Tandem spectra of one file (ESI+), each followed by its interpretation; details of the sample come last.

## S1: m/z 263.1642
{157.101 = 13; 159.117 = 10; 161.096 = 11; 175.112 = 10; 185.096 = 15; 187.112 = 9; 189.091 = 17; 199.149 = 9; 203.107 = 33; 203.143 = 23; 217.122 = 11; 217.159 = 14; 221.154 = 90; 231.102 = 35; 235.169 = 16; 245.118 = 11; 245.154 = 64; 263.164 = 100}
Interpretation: Composition C16H23O3+; not identified further. Confidence 1.00. Eluted at 18.1 min.
Peak assignments: 157.101 C12H13+ (C4H10O3 lost) | 159.117 C12H15+ (C4H8O3 lost) | 161.096 C11H13O+ (C5H10O2 lost) | 175.112 C12H15O+ (C4H8O2 lost) | 185.096 C13H13O+ (C3H10O2 lost) | 187.112 C13H15O+ (C3H8O2 lost) | 189.091 C12H13O2+ (C4H10O lost) | 199.149 C15H19+ (CH2O2 + H2O lost) | 203.107 C13H15O2+ (C3H8O lost) | 203.143 C14H19O+ (C2H4O2 lost) | 217.122 C14H17O2+ (C2H6O lost) | 217.159 C15H21O+ (CH2O2 lost) | 221.154 C14H21O2+ (C2H2O lost) | 235.169 C15H23O2+ (CO lost) | 245.154 C16H21O2+ (H2O lost) | 263.164 C16H23O3+ (precursor)

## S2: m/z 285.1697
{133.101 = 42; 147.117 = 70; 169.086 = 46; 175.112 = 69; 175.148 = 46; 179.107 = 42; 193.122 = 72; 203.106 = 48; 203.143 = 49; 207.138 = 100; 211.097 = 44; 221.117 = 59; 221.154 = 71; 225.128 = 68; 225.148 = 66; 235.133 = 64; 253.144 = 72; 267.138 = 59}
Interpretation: C15H25O5+; most likely C15H24O5 as [M+H]+. No structure assigned. Confidence 0.80. Eluted at 18.1 min.
Peak assignments: 133.101 C10H13+ (C5H12O5 lost) | 147.117 C11H15+ (C4H10O5 lost) | 169.086 C9H13O3+ (C6H12O2 lost) | 175.112 C12H15O+ (C3H10O4 lost) | 175.148 C13H19+ (C2H6O5 lost) | 179.107 C11H15O2+ (C4H10O3 lost) | 193.122 C12H17O2+ (C3H8O3 lost) | 203.106 C13H15O2+ (C2H10O3 lost) | 203.143 C14H19O+ (CH6O4 lost) | 207.138 C13H19O2+ (C2H6O3 lost) | 211.097 C11H15O4+ (C4H10O lost) | 221.117 C13H17O3+ (C2H8O2 lost) | 221.154 C14H21O2+ (CH2O2 + H2O lost) | 225.148 C13H21O3+ (C2H4O2 lost) | 235.133 C14H19O3+ (CH6O2 lost) | 253.144 C14H21O4+ (CH4O lost)

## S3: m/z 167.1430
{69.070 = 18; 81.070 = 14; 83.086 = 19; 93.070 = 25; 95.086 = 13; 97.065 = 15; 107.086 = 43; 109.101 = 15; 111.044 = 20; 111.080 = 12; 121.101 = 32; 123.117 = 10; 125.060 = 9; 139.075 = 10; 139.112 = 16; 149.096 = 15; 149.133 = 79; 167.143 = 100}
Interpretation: Composition C11H19O+; not identified further. Confidence 1.00. Eluted at 18.2 min.
Peak assignments: 69.070 C5H9+ (C6H10O lost) | 81.070 C6H9+ (C5H10O lost) | 83.086 C6H11+ (C5H8O lost) | 93.070 C7H9+ (C4H10O lost) | 95.086 C7H11+ (C4H8O lost) | 97.065 C6H9O+ (C5H10 lost) | 107.086 C8H11+ (C3H8O lost) | 109.101 C8H13+ (C3H6O lost) | 111.080 C7H11O+ (C4H8 lost) | 121.101 C9H13+ (C2H6O lost) | 123.117 C9H15+ (C2H4O lost) | 139.112 C9H15O+ (C2H4 lost) | 149.133 C11H17+ (H2O lost) | 167.143 C11H19O+ (precursor)

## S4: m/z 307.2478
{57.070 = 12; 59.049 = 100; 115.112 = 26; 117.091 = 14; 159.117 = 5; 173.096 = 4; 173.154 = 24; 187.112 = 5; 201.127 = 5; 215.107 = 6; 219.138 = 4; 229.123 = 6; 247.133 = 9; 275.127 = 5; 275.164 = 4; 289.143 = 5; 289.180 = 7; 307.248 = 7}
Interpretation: C16H35O5+; most likely C16H34O5 as [M+H]+. No structure assigned. Likely class: Organooxygen compounds. Confidence 0.99. Eluted at 18.2 min.
Possible structures for C16H34O5 [M+H]+ (probability): 3-[3-[3-(3-butoxypropoxy)propoxy]propoxy]propan-1-ol, CCCCOCCCOCCCOCCCOCCCO: 0.23 | CCCCOCC(C)OCC(C)OCC(C)OCC(C)O: 0.13 | none of these: 0.64
Peak assignments: 57.070 C4H9+ | 59.049 C3H7O+ | 115.112 C7H15O+ (C9H20O4 lost) | 117.091 C6H13O2+ (C10H22O3 lost) | 159.117 C12H15+ (C4H20O5 lost) | 173.154 C10H21O2+ (C6H14O3 lost) | 307.248 C16H35O5+ (precursor)

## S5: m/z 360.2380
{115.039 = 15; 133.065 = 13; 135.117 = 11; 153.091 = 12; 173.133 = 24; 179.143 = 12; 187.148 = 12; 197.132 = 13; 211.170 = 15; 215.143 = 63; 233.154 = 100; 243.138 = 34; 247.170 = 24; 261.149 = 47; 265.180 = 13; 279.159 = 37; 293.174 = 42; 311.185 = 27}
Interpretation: C18H34NO6+; most likely C18H30O6 as [M+NH4]+. No structure assigned. Confidence 0.96. Eluted at 18.1 min.
Peak assignments: 115.039 C5H7O3+ | 133.065 C9H9O+ | 135.117 C10H15+ | 153.091 C9H13O2+ | 173.133 C13H17+ (C5H17NO6 lost) | 179.143 C12H19O+ (C6H15NO5 lost) | 187.148 C14H19+ (C4H15NO6 lost) | 197.132 C15H17+ (C3H17NO6 lost) | 211.170 C13H23O2+ (C5H11NO4 lost) | 215.143 C15H19O+ (C3H15NO5 lost) | 233.154 C15H21O2+ (C3H13NO4 lost) | 243.138 C16H19O2+ (C2H15NO4 lost) | 247.170 C16H23O2+ (C2H11NO4 lost) | 261.149 C16H21O3+ (C2H13NO3 lost) | 265.180 C16H25O3+ (C2H9NO3 lost) | 279.159 C16H23O4+ (C2H11NO2 lost) | 293.174 C17H25O4+ (CH9NO2 lost) | 311.185 C17H27O5+ (CH7NO lost)

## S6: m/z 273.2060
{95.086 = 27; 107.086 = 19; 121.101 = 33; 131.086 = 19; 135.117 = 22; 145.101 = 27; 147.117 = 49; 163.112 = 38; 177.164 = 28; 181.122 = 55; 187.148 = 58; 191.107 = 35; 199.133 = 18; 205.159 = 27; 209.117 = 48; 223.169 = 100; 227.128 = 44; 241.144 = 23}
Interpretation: C15H29O4+; most likely C15H28O4 as [M+H]+. No structure assigned. Confidence 0.99. Eluted at 18.0 min.
Peak assignments: 95.086 C7H11+ (C8H18O4 lost) | 107.086 C8H11+ (C7H18O4 lost) | 121.101 C9H13+ (C6H16O4 lost) | 131.086 C10H11+ (C5H18O4 lost) | 135.117 C10H15+ (C5H14O4 lost) | 145.101 C11H13+ (C4H16O4 lost) | 147.117 C11H15+ (C4H14O4 lost) | 177.164 C13H21+ (C2H8O4 lost) | 187.148 C14H19+ (CH10O4 lost) | 199.133 C11H19O3+ (C4H10O lost) | 205.159 C14H21O+ (CH8O3 lost) | 223.169 C14H23O2+ (CH6O2 lost)

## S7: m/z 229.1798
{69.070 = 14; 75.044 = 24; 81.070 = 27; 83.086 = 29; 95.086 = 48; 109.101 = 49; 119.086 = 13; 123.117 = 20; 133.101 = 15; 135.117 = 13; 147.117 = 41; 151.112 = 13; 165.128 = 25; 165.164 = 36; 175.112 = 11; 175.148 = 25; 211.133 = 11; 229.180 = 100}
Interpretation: Composition C13H25O3+; not identified further. Confidence 1.00. Eluted at 17.9 min.
Peak assignments: 69.070 C5H9+ (C8H16O3 lost) | 75.044 C3H7O2+ (C10H18O lost) | 81.070 C6H9+ (C7H16O3 lost) | 83.086 C6H11+ (C7H14O3 lost) | 95.086 C7H11+ (C6H14O3 lost) | 109.101 C8H13+ (C5H12O3 lost) | 119.086 C9H11+ (C4H14O3 lost) | 123.117 C9H15+ (C4H10O3 lost) | 133.101 C10H13+ (C3H12O3 lost) | 135.117 C10H15+ (C3H10O3 lost) | 147.117 C11H15+ (C2H10O3 lost) | 151.112 C10H15O+ (C3H10O2 lost) | 165.128 C11H17O+ (C2H8O2 lost) | 165.164 C12H21+ (CH2O2 + H2O lost) | 175.148 C13H19+ (3 H2O lost) | 229.180 C13H25O3+ (precursor)

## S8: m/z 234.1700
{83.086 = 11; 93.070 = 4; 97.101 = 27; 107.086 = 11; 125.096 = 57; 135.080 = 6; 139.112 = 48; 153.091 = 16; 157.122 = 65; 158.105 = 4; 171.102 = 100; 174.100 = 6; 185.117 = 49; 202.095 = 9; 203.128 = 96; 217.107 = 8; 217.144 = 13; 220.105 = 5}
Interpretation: C11H24NO4+; most likely C11H20O4 as [M+NH4]+. No structure assigned. Confidence 0.98. Eluted at 18.0 min.
Peak assignments: 83.086 C6H11+ (C5H13NO4 lost) | 93.070 C7H9+ (C4H15NO4 lost) | 97.101 C7H13+ (C4H11NO4 lost) | 107.086 C8H11+ (C3H13NO4 lost) | 125.096 C8H13O+ (C3H11NO3 lost) | 135.080 C9H11O+ (C2H13NO3 lost) | 139.112 C9H15O+ (C2H9NO3 lost) | 153.091 C9H13O2+ (C2H11NO2 lost) | 157.122 C9H17O2+ (C2H7NO2 lost) | 171.102 C9H15O3+ (C2H9NO lost) | 185.117 C10H17O3+ (CH7NO lost) | 203.128 C10H19O4+ (CH5N lost) | 217.144 C11H21O4+ (NH3 lost)

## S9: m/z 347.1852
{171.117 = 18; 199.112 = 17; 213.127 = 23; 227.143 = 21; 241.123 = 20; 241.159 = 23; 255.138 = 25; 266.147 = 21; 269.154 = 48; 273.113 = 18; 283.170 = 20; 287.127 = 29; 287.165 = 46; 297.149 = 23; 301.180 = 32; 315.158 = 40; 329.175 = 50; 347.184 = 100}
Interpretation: Composition C20H27O5+; not identified further. Confidence 1.00. Eluted at 18.0 min.
Peak assignments: 171.117 C13H15+ (C7H12O5 lost) | 199.112 C14H15O+ (C6H12O4 lost) | 213.127 C15H17O+ (C5H10O4 lost) | 227.143 C16H19O+ (C4H8O4 lost) | 241.123 C16H17O2+ (C4H10O3 lost) | 241.159 C17H21O+ (C3H6O4 lost) | 255.138 C17H19O2+ (C3H8O3 lost) | 269.154 C18H21O2+ (C2H6O3 lost) | 273.113 C16H17O4+ (C4H10O lost) | 283.170 C19H23O2+ (CH2O2 + H2O lost) | 287.165 C18H23O3+ (C2H4O2 lost) | 297.149 C19H21O3+ (CH6O2 lost) | 301.180 C19H25O3+ (CH2O2 lost) | 315.158 C19H23O4+ (CH4O lost) | 329.175 C20H25O4+ (H2O lost) | 347.184 C20H27O5+ (precursor)

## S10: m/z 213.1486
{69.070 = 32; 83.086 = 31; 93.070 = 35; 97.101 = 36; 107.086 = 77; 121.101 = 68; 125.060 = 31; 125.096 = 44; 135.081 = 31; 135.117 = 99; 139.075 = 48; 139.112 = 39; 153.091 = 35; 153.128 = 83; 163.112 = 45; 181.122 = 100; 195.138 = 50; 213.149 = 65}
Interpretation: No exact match. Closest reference: Methyl jasmonate, CCC=CCC1C(=O)CCC1CC(=O)OC ([M+H]+ 225.1485), shifted by -12.0000 (-C). Formula C12H20O3, [M+H]+. Treat the relationship as a lead only. Eluted at 18.1 min.
Peak assignments: 69.070 C5H9+ (C7H12O3 lost) | 83.086 C6H11+ (C6H10O3 lost) | 93.070 C7H9+ (C5H12O3 lost) | 97.101 C7H13+ (C5H8O3 lost) | 107.086 C8H11+ (C4H10O3 lost) | 121.101 C9H13+ (C3H8O3 lost) | 125.060 C7H9O2+ (C5H12O lost) | 135.117 C10H15+ (C2H6O3 lost) | 139.075 C8H11O2+ (C4H10O lost) | 139.112 C9H15O+ (C3H6O2 lost) | 153.091 C9H13O2+ (C3H8O lost) | 153.128 C10H17O+ (C2H4O2 lost) | 163.112 C11H15O+ (CH6O2 lost) | 181.122 C11H17O2+ (CH4O lost) | 195.138 C12H19O2+ (H2O lost) | 213.149 C12H21O3+ (precursor)

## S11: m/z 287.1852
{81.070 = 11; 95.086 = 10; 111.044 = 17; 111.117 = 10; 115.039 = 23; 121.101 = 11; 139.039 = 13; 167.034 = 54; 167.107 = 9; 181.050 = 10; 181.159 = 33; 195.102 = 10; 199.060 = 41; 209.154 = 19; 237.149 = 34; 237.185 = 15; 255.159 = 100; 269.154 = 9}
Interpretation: C15H27O5+; most likely C15H26O5 as [M+H]+. No structure assigned. Confidence 0.96. Eluted at 18.0 min.
Peak assignments: 81.070 C6H9+ | 95.086 C7H11+ (C8H16O5 lost) | 111.044 C6H7O2+ (C9H20O3 lost) | 111.117 C8H15+ (C7H12O5 lost) | 115.039 C5H7O3+ (C10H20O2 lost) | 121.101 C9H13+ (C6H14O5 lost) | 139.039 C7H7O3+ (C8H20O2 lost) | 167.107 C10H15O2+ (C5H12O3 lost) | 181.159 C12H21O+ (C3H6O4 lost) | 209.154 C13H21O2+ (C2H6O3 lost) | 237.149 C14H21O3+ (CH6O2 lost) | 255.159 C14H23O4+ (CH4O lost)

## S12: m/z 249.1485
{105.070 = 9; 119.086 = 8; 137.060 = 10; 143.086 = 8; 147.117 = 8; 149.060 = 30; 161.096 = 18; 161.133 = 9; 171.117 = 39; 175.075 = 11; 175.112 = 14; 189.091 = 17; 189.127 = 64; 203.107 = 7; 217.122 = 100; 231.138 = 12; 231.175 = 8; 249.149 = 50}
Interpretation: Level 3: related to the [M+H]+ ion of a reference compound, CC1C(=O)OC2C1CCC1(C)C(=O)C(=O)C(O)C(C)C21, with -O2 (-31.9898 Da). That gives C15H20O3 ([M+H]+). The formula is firmer than the structure. Eluted at 18.2 min.
Peak assignments: 105.070 C8H9+ (C7H12O3 lost) | 119.086 C9H11+ (C6H10O3 lost) | 143.086 C11H11+ (C4H10O3 lost) | 147.117 C11H15+ (C4H6O3 lost) | 161.096 C11H13O+ (C4H8O2 lost) | 161.133 C12H17+ (C3H4O3 lost) | 171.117 C13H15+ (C2H6O3 lost) | 175.075 C11H11O2+ (C4H10O lost) | 175.112 C12H15O+ (C3H6O2 lost) | 189.091 C12H13O2+ (C3H8O lost) | 189.127 C13H17O+ (C2H4O2 lost) | 217.122 C14H17O2+ (CH4O lost) | 231.138 C15H19O2+ (H2O lost) | 249.149 C15H21O3+ (precursor)

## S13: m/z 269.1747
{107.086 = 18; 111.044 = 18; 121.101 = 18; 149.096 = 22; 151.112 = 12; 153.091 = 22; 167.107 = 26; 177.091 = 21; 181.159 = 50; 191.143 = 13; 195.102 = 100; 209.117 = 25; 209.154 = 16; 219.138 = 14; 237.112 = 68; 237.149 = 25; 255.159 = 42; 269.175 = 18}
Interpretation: Composition C15H25O4+; not identified further. Confidence 0.99. Eluted at 18.0 min.
Peak assignments: 107.086 C8H11+ (C7H14O4 lost) | 111.044 C6H7O2+ (C9H18O2 lost) | 121.101 C9H13+ (C6H12O4 lost) | 149.096 C10H13O+ (C5H12O3 lost) | 151.112 C10H15O+ (C5H10O3 lost) | 153.091 C9H13O2+ (C6H12O2 lost) | 167.107 C10H15O2+ (C5H10O2 lost) | 181.159 C12H21O+ (C3H4O3 lost) | 191.143 C13H19O+ (C2H6O3 lost) | 195.102 C11H15O3+ (C4H10O lost) | 209.117 C12H17O3+ (C3H8O lost) | 209.154 C13H21O2+ (C2H4O2 lost) | 219.138 C14H19O2+ (CH6O2 lost) | 237.149 C14H21O3+ (CH4O lost) | 255.159 C14H23O4+ (CH2 lost) | 269.175 C15H25O4+ (precursor)

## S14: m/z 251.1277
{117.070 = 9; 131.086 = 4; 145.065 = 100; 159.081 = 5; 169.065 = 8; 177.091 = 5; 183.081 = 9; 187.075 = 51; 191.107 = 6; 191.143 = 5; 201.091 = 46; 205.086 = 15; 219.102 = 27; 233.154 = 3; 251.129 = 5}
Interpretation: C14H19O4+; most likely C14H18O4 as [M+H]+. No structure assigned. Confidence 0.90. Eluted at 17.9 min.
Peak assignments: 117.070 C9H9+ (C5H10O4 lost) | 145.065 C10H9O+ (C4H10O3 lost) | 159.081 C11H11O+ (C3H8O3 lost) | 169.065 C12H9O+ (C2H10O3 lost) | 177.091 C11H13O2+ (C3H6O2 lost) | 183.081 C13H11O+ (CH8O3 lost) | 187.075 C12H11O2+ (C2H8O2 lost) | 191.107 C12H15O2+ (C2H4O2 lost) | 201.091 C13H13O2+ (CH6O2 lost) | 205.086 C12H13O3+ (C2H6O lost) | 219.102 C13H15O3+ (CH4O lost) | 251.129 C14H19O4+ (precursor)

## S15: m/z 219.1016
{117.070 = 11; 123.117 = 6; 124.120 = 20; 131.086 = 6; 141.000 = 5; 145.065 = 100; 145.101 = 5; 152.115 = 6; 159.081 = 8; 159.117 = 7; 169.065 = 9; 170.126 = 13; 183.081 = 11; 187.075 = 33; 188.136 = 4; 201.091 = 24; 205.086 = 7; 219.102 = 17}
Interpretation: Composition C13H15O3+; not identified further. Confidence 0.99. Eluted at 17.9 min.
Peak assignments: 117.070 C9H9+ (C4H6O3 lost) | 131.086 C10H11+ (C3H4O3 lost) | 145.065 C10H9O+ (C3H6O2 lost) | 145.101 C11H13+ (C2H2O3 lost) | 159.081 C11H11O+ (C2H4O2 lost) | 169.065 C12H9O+ (CH6O2 lost) | 183.081 C13H11O+ (2 H2O lost) | 187.075 C12H11O2+ (CH4O lost) | 201.091 C13H13O2+ (H2O lost) | 205.086 C12H13O3+ (CH2 lost) | 219.102 C13H15O3+ (precursor)

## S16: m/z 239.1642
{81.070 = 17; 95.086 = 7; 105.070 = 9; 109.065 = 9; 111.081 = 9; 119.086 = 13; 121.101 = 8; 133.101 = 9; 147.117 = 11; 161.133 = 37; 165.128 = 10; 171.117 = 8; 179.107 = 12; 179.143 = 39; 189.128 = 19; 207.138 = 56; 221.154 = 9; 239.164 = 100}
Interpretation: Level 3: related to the [M+H]+ ion of Methyl jasmonate, CCC=CCC1C(=O)CCC1CC(=O)OC, with +CH2 (+14.0157 Da). Ion C14H23O3+, neutral C14H22O3. Suggests one more CH2 (methylated form or homolog). The scaffold is a hypothesis. Eluted at 18.1 min.
Peak assignments: 81.070 C6H9+ (C8H14O3 lost) | 95.086 C7H11+ (C7H12O3 lost) | 105.070 C8H9+ (C6H14O3 lost) | 109.065 C7H9O+ (C7H14O2 lost) | 111.081 C7H11O+ (C7H12O2 lost) | 119.086 C9H11+ (C5H12O3 lost) | 121.101 C9H13+ (C5H10O3 lost) | 133.101 C10H13+ (C4H10O3 lost) | 147.117 C11H15+ (C3H8O3 lost) | 161.133 C12H17+ (C2H6O3 lost) | 165.128 C11H17O+ (C3H6O2 lost) | 179.107 C11H15O2+ (C3H8O lost) | 179.143 C12H19O+ (C2H4O2 lost) | 189.128 C13H17O+ (CH6O2 lost) | 207.138 C13H19O2+ (CH4O lost) | 221.154 C14H21O2+ (H2O lost) | 239.164 C14H23O3+ (precursor)

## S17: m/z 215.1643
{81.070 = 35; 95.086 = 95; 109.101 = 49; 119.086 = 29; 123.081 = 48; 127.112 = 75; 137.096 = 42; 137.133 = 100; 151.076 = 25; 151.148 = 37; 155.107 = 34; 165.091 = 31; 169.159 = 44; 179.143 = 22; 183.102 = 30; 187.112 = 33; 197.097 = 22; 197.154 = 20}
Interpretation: C12H23O3+; most likely C12H22O3 as [M+H]+. No structure assigned. Confidence 0.98. Eluted at 18.0 min.
Peak assignments: 81.070 C6H9+ (C6H14O3 lost) | 95.086 C7H11+ (C5H12O3 lost) | 109.101 C8H13+ (C4H10O3 lost) | 119.086 C9H11+ (C3H12O3 lost) | 127.112 C8H15O+ (C4H8O2 lost) | 137.096 C9H13O+ (C3H10O2 lost) | 137.133 C10H17+ (C2H6O3 lost) | 151.148 C11H19+ (CH2O2 + H2O lost) | 155.107 C9H15O2+ (C3H8O lost) | 169.159 C11H21O+ (CH2O2 lost) | 179.143 C12H19O+ (2 H2O lost) | 197.154 C12H21O2+ (H2O lost)

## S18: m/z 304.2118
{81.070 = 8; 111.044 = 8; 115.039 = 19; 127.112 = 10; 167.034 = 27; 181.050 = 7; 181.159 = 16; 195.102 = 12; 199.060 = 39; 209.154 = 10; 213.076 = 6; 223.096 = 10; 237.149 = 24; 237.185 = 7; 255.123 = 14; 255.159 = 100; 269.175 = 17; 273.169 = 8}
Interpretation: C15H30NO5+; most likely C15H26O5 as [M+NH4]+. No structure assigned. Confidence 0.98. Eluted at 18.0 min.
Peak assignments: 81.070 C6H9+ | 111.044 C6H7O2+ (C9H23NO3 lost) | 115.039 C5H7O3+ (C10H23NO2 lost) | 127.112 C8H15O+ (C7H15NO4 lost) | 181.159 C12H21O+ (C3H9NO4 lost) | 209.154 C13H21O2+ (C2H9NO3 lost) | 237.149 C14H21O3+ (CH9NO2 lost) | 255.159 C14H23O4+ (CH7NO lost) | 269.175 C15H25O4+ (H2O + NH3 lost) | 273.169 C14H25O5+ (CH5N lost)

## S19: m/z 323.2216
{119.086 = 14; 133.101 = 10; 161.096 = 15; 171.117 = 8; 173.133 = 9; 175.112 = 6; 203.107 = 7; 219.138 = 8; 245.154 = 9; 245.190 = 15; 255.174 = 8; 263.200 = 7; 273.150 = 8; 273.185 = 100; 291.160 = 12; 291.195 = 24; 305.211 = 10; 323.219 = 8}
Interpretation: Composition C19H31O4+; not identified further. Confidence 1.00. Eluted at 18.2 min.
Peak assignments: 119.086 C9H11+ | 133.101 C10H13+ (C9H18O4 lost) | 161.096 C11H13O+ (C8H18O3 lost) | 171.117 C13H15+ (C6H16O4 lost) | 173.133 C13H17+ (C6H14O4 lost) | 175.112 C12H15O+ (C7H16O3 lost) | 219.138 C14H19O2+ (C5H12O2 lost) | 245.154 C16H21O2+ (C3H10O2 lost) | 245.190 C17H25O+ (C2H6O3 lost) | 255.174 C18H23O+ (CH8O3 lost) | 263.200 C17H27O2+ (C2H4O2 lost) | 273.185 C18H25O2+ (CH6O2 lost) | 291.195 C18H27O3+ (CH4O lost) | 305.211 C19H29O3+ (H2O lost) | 323.219 C19H31O4+ (precursor)

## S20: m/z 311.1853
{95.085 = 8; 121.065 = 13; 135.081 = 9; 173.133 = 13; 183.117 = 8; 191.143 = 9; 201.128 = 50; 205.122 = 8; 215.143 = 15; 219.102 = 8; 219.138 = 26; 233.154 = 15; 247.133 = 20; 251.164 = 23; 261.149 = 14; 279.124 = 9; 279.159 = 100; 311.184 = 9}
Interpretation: Composition C17H27O5+; not identified further. Confidence 1.00. Eluted at 18.1 min.
Peak assignments: 95.085 C7H11+ | 121.065 C8H9O+ (C9H18O4 lost) | 135.081 C9H11O+ (C8H16O4 lost) | 173.133 C13H17+ (C4H10O5 lost) | 183.117 C14H15+ (C3H12O5 lost) | 191.143 C13H19O+ (C4H8O4 lost) | 201.128 C14H17O+ (C3H10O4 lost) | 205.122 C13H17O2+ (C4H10O3 lost) | 215.143 C15H19O+ (C2H8O4 lost) | 219.138 C14H19O2+ (C3H8O3 lost) | 233.154 C15H21O2+ (C2H6O3 lost) | 247.133 C15H19O3+ (C2H8O2 lost) | 251.164 C15H23O3+ (C2H4O2 lost) | 261.149 C16H21O3+ (CH6O2 lost) | 279.159 C16H23O4+ (CH4O lost) | 311.184 C17H27O5+ (precursor)

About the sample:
Source given for the study: environmental samples
Preparation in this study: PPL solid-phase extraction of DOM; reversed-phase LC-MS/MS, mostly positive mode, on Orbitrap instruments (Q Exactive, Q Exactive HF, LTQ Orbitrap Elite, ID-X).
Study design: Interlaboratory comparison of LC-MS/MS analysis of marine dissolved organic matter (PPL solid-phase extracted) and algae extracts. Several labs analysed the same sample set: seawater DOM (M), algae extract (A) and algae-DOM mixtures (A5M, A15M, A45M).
Method: laboratory 24
Material: algae extract 15% in marine DOM
Extract: PPL solid-phase extraction
Title: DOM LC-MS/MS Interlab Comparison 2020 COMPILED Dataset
